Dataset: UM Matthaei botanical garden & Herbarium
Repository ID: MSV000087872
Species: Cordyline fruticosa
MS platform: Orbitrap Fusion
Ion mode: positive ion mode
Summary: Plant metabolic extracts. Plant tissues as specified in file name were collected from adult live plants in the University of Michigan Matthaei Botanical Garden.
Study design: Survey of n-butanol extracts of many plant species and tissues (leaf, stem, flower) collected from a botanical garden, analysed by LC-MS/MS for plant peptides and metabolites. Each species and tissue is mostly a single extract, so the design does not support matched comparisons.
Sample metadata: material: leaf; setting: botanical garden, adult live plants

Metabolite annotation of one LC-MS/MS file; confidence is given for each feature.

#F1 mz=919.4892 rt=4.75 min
	85.0289  359 [C4H5O2+]
	115.0756  125 [C6H11O2+]
	127.0391  189
	145.0495  255 [C6H9O4+]
	147.1168  194 [C11H15+]
	253.1949  552 [C19H25+]
	271.2054  1000 [C19H27O+]
	289.2160  781 [C19H29O2+]
	451.2687  864 [C25H39O7+]
	595.3843  351 [C33H55O9+]
Which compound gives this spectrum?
Composition C45H75O19+; not identified further. Class: Steroids and steroid derivatives.
Chance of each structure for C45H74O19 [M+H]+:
CC(CCC1(O)OC2CC3C4CC=C5CC(OC6OC(CO)C(OC7OC(CO)C(O)C(O)C7O)C(O)C6O)CCC5(C)C4CCC3(C)C2C1C)COC1OC(CO)C(O)C(O)C1O (0.04)
Melongoside O, CC(CCC1(O)OC2CC3C4CC=C5CC(OC6OC(CO)C(O)C(OC7OC(CO)C(O)C(O)C7O)C6O)CCC5(C)C4CCC3(C)C2C1C)COC1OC(CO)C(O)C(O)C1O (0.04)
CC(CCC1(O)OC2CC3C4CC=C5CC(OC6OC(CO)C(O)C(O)C6OC6OC(CO)C(O)C(O)C6O)CCC5(C)C4CCC3(C)C2C1C)COC1OC(CO)C(O)C(O)C1O (0.03)
none of these (0.89)

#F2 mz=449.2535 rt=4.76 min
	85.0289  53 [C4H5O2+]
	159.1169  70 [C12H15+]
	161.1325  389 [C12H17+]
	199.1487  37 [C15H19+]
	241.1948  46 [C18H25+]
	251.1793  275 [C19H23+]
	269.1899  193 [C19H25O+]
	287.2000  51 [C19H27O2+]
	431.2436  42 [C25H35O6+ (H2O lost)]
	449.2533  1000 [C25H37O7+ precursor]
What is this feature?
Composition C25H37O7+; not identified further. Class: Steroids and steroid derivatives.

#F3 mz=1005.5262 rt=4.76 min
	85.0289  357 [C4H5O2+]
	97.0287  143 [C5H5O2+]
	129.0547  207 [C6H9O3+]
	147.1168  160 [C11H15+]
	253.1949  476 [C19H25+]
	271.2054  1000 [C19H27O+]
	289.2161  927 [C19H29O2+]
	421.2591  229 [C24H37O6+]
	433.3313  125 [C27H45O4+]
	959.4495  123
What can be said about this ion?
Composition C49H81O21+; not identified further. Class: Steroids and steroid derivatives.

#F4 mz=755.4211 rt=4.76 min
	85.0290  78 [C4H5O2+]
	115.0756  73 [C6H11O2+]
	161.1325  92 [C12H17+]
	251.1793  289 [C19H23+]
	269.1899  1000 [C19H25O+]
	287.2003  61 [C19H27O2+]
	395.2958  61 [C27H39O2+]
	413.3054  90 [C27H41O3+]
	449.2533  647 [C25H37O7+]
	593.3683  155 [C33H53O9+]
What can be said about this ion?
Composition C39H63O14+; not identified further. Class: Steroids and steroid derivatives.

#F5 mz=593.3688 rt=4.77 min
	85.0653  328 [C5H9O+]
	147.1167  156 [C11H15+]
	163.1117  1000 [C11H15O+]
	181.1223  284 [C11H17O2+]
	253.1948  430 [C19H25+]
	269.1899  297 [C19H25O+]
	271.2054  415 [C19H27O+]
	289.2163  225 [C19H29O2+]
	451.2688  604 [C25H39O7+]
	575.3578  406 [C33H51O8+ (H2O lost)]
Identity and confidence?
Likely formula C33H52O9 ([M+H]+, ion C33H53O9+). Class: Steroids and steroid derivatives.

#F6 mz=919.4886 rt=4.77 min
	85.0289  325 [C4H5O2+]
	115.0756  119 [C6H11O2+]
	127.0391  145
	145.0496  265 [C6H9O4+]
	147.1168  198 [C11H15+]
	253.1949  486 [C19H25+]
	271.2054  1000 [C19H27O+]
	289.2160  876 [C19H29O2+]
	451.2686  435 [C25H39O7+]
	595.3844  116 [C33H55O9+]
Identity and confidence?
Composition C45H75O19+; not identified further. Class: Steroids and steroid derivatives.
Chance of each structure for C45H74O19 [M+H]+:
CC(CCC1(O)OC2CC3C4CC=C5CC(OC6OC(CO)C(OC7OC(CO)C(O)C(O)C7O)C(O)C6O)CCC5(C)C4CCC3(C)C2C1C)COC1OC(CO)C(O)C(O)C1O (0.04)
Melongoside O, CC(CCC1(O)OC2CC3C4CC=C5CC(OC6OC(CO)C(O)C(OC7OC(CO)C(O)C(O)C7O)C6O)CCC5(C)C4CCC3(C)C2C1C)COC1OC(CO)C(O)C(O)C1O (0.04)
CC(CCC1(O)OC2CC3C4CC=C5CC(OC6OC(CO)C(O)C(O)C6OC6OC(CO)C(O)C(O)C6O)CCC5(C)C4CCC3(C)C2C1C)COC1OC(CO)C(O)C(O)C1O (0.03)
none of these (0.89)

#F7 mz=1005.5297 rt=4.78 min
	85.0290  428 [C4H5O2+]
	97.0289  190 [C5H5O2+]
	129.0548  227 [C6H9O3+]
	147.1167  162 [C11H15+]
	253.1949  473 [C19H25+]
	271.2056  906 [C19H27O+]
	289.2161  1000 [C19H29O2+]
	421.2578  241 [C24H37O6+]
	433.3313  193 [C27H45O4+]
	959.4549  163
What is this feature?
Composition C49H81O21+; not identified further. Class: Steroids and steroid derivatives.

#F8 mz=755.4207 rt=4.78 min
	251.1793  319 [C19H23+]
	253.1952  163 [C19H25+]
	269.1898  1000 [C19H25O+]
	271.2055  180 [C19H27O+]
	287.2006  150 [C19H27O2+]
	395.2944  148 [C27H39O2+]
	413.3046  163 [C27H41O3+]
	449.2529  192 [C25H37O7+]
	451.2683  203 [C25H39O7+]
	593.3689  220 [C33H53O9+]
Best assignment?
Composition C39H63O14+; not identified further. Class: Steroids and steroid derivatives.

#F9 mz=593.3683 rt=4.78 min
	85.0653  391 [C5H9O+]
	147.1168  149 [C11H15+]
	163.1117  1000 [C11H15O+]
	181.1222  307 [C11H17O2+]
	253.1950  457 [C19H25+]
	271.2055  454 [C19H27O+]
	289.2161  229 [C19H29O2+]
	395.2945  149 [C27H39O2+]
	451.2689  747 [C25H39O7+]
	575.3579  418 [C33H51O8+ (H2O lost)]
Best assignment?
Composition C33H53O9+; not identified further. Class: Steroids and steroid derivatives.

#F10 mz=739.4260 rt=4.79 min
	85.0289  278 [C4H5O2+]
	97.0289  63 [C5H5O2+]
	127.0392  119
	145.0495  254 [C6H9O4+]
	163.0598  59 [C6H11O5+]
	255.2106  1000 [C19H27+]
	271.2048  59 [C19H27O+]
	273.2212  810 [C19H29O+]
	417.2626  55 [C25H37O5+]
	435.2740  265 [C25H39O6+]
What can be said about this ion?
Composition C39H63O13+; not identified further. Class: Steroids and steroid derivatives.

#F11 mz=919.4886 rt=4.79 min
	85.0289  299 [C4H5O2+]
	115.0755  122 [C6H11O2+]
	127.0390  145
	145.0495  275 [C6H9O4+]
	147.1167  193 [C11H15+]
	253.1949  517 [C19H25+]
	271.2053  1000 [C19H27O+]
	289.2160  921 [C19H29O2+]
	415.3201  102 [C27H43O3+]
	451.2686  380 [C25H39O7+]
Annotation?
Composition C45H75O19+; not identified further. Class: Steroids and steroid derivatives.
Chance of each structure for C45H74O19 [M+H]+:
CC(CCC1(O)OC2CC3C4CC=C5CC(OC6OC(CO)C(OC7OC(CO)C(O)C(O)C7O)C(O)C6O)CCC5(C)C4CCC3(C)C2C1C)COC1OC(CO)C(O)C(O)C1O (0.04)
Melongoside O, CC(CCC1(O)OC2CC3C4CC=C5CC(OC6OC(CO)C(O)C(OC7OC(CO)C(O)C(O)C7O)C6O)CCC5(C)C4CCC3(C)C2C1C)COC1OC(CO)C(O)C(O)C1O (0.04)
CC(CCC1(O)OC2CC3C4CC=C5CC(OC6OC(CO)C(O)C(O)C6OC6OC(CO)C(O)C(O)C6O)CCC5(C)C4CCC3(C)C2C1C)COC1OC(CO)C(O)C(O)C1O (0.03)
none of these (0.89)

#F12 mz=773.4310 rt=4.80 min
	85.0289  115 [C4H5O2+]
	147.1167  141 [C11H15+]
	253.1949  457 [C19H25+]
	271.2054  1000 [C19H27O+]
	289.2161  437 [C19H29O2+]
	395.2939  84 [C27H39O2+]
	413.3049  117 [C27H41O3+]
	451.2687  782 [C25H39O7+]
	593.3687  225 [C33H53O9+]
	611.3785  178 [C33H55O10+]
What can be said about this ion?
Likely formula C39H64O15 ([M+H]+, ion C39H65O15+). Class: Steroids and steroid derivatives.

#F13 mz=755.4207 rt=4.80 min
	85.0289  197 [C4H5O2+]
	251.1792  511 [C19H23+]
	253.1949  418 [C19H25+]
	269.1898  1000 [C19H25O+]
	271.2054  412 [C19H27O+]
	287.2004  508 [C19H27O2+]
	289.2159  219 [C19H29O2+]
	449.2532  246 [C25H37O7+]
	451.2688  557 [C25H39O7+]
	593.3688  216 [C33H53O9+]
Annotation?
Composition C39H63O14+; not identified further. Class: Steroids and steroid derivatives.

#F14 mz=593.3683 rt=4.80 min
	85.0653  195 [C5H9O+]
	163.1117  1000 [C11H15O+]
	181.1223  308 [C11H17O2+]
	253.1949  404 [C19H25+]
	269.1899  243 [C19H25O+]
	271.2054  622 [C19H27O+]
	289.2163  286 [C19H29O2+]
	451.2686  640 [C25H39O7+]
	575.3577  492 [C33H51O8+ (H2O lost)]
	593.3682  208 [C33H53O9+ precursor]
What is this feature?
Composition C33H53O9+; not identified further. Class: Steroids and steroid derivatives.

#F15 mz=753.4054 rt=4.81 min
	241.1949  153 [C18H25+]
	251.1792  541 [C19H23+]
	269.1898  1000 [C19H25O+]
	287.2004  702 [C19H27O2+]
	393.2783  151 [C27H37O2+]
	411.2890  89 [C27H39O3+]
	431.2425  87 [C25H35O6+]
	449.2532  307 [C25H37O7+]
	591.3526  287 [C33H51O9+]
	753.4048  239 [C39H61O14+ precursor]
What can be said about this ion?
Composition C39H61O14+; not identified further. Class: Steroids and steroid derivatives.

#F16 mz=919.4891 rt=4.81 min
	85.0290  348 [C4H5O2+]
	127.0392  184
	145.0495  272 [C6H9O4+]
	147.1167  203 [C11H15+]
	253.1949  562 [C19H25+]
	271.2054  1000 [C19H27O+]
	289.2160  794 [C19H29O2+]
	415.3195  138 [C27H43O3+]
	451.2686  710 [C25H39O7+]
	595.3859  231 [C33H55O9+]
Identity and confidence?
Composition C45H75O19+; not identified further. Class: Steroids and steroid derivatives.
Chance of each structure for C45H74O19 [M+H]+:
CC(CCC1(O)OC2CC3C4CC=C5CC(OC6OC(CO)C(OC7OC(CO)C(O)C(O)C7O)C(O)C6O)CCC5(C)C4CCC3(C)C2C1C)COC1OC(CO)C(O)C(O)C1O (0.04)
Melongoside O, CC(CCC1(O)OC2CC3C4CC=C5CC(OC6OC(CO)C(O)C(OC7OC(CO)C(O)C(O)C7O)C6O)CCC5(C)C4CCC3(C)C2C1C)COC1OC(CO)C(O)C(O)C1O (0.04)
CC(CCC1(O)OC2CC3C4CC=C5CC(OC6OC(CO)C(O)C(O)C6OC6OC(CO)C(O)C(O)C6O)CCC5(C)C4CCC3(C)C2C1C)COC1OC(CO)C(O)C(O)C1O (0.03)
none of these (0.89)

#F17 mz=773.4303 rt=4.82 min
	85.0289  177 [C4H5O2+]
	163.1120  205 [C11H15O+]
	253.1947  555 [C19H25+]
	271.2053  958 [C19H27O+]
	289.2159  553 [C19H29O2+]
	413.3037  186 [C27H41O3+]
	451.2689  1000 [C25H39O7+]
	575.3616  172 [C26H55O13+]
	593.3688  462 [C33H53O9+]
	611.3771  213 [C33H55O10+]
Identity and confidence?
Likely formula C39H64O15 ([M+H]+, ion C39H65O15+). Class: Steroids and steroid derivatives.

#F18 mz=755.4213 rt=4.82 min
	85.0289  182 [C4H5O2+]
	241.1950  191 [C18H25+]
	251.1792  611 [C19H23+]
	253.1949  172 [C19H25+]
	269.1898  1000 [C19H25O+]
	271.2054  206 [C19H27O+]
	287.2004  684 [C19H27O2+]
	449.2530  207 [C25H37O7+]
	451.2688  208 [C25H39O7+]
	593.3685  213 [C33H53O9+]
What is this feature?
Composition C39H63O14+; not identified further. Class: Steroids and steroid derivatives.

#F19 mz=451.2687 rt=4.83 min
	85.0289  281 [C4H5O2+]
	127.0391  125
	143.0856  148 [C11H11+]
	147.1168  354 [C11H15+]
	161.1324  150 [C12H17+]
	243.2107  321 [C18H27+]
	253.1949  1000 [C19H25+]
	271.2054  775 [C19H27O+]
	289.2160  345 [C19H29O2+]
	451.2687  485 [C25H39O7+ precursor]
What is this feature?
Tentative composition C25H39O7+. May be an in-source fragment.

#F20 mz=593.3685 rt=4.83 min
	85.0290  179 [C4H5O2+]
	241.1954  250 [C18H25+]
	251.1793  663 [C19H23+]
	253.1945  265 [C19H25+]
	269.1898  1000 [C19H25O+]
	271.2056  306 [C19H27O+]
	287.2005  775 [C19H27O2+]
	449.2531  170 [C25H37O7+]
	451.2683  319 [C25H39O7+]
	593.3687  313 [C33H53O9+ precursor]
What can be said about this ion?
Likely formula C33H52O9 ([M+H]+, ion C33H53O9+).
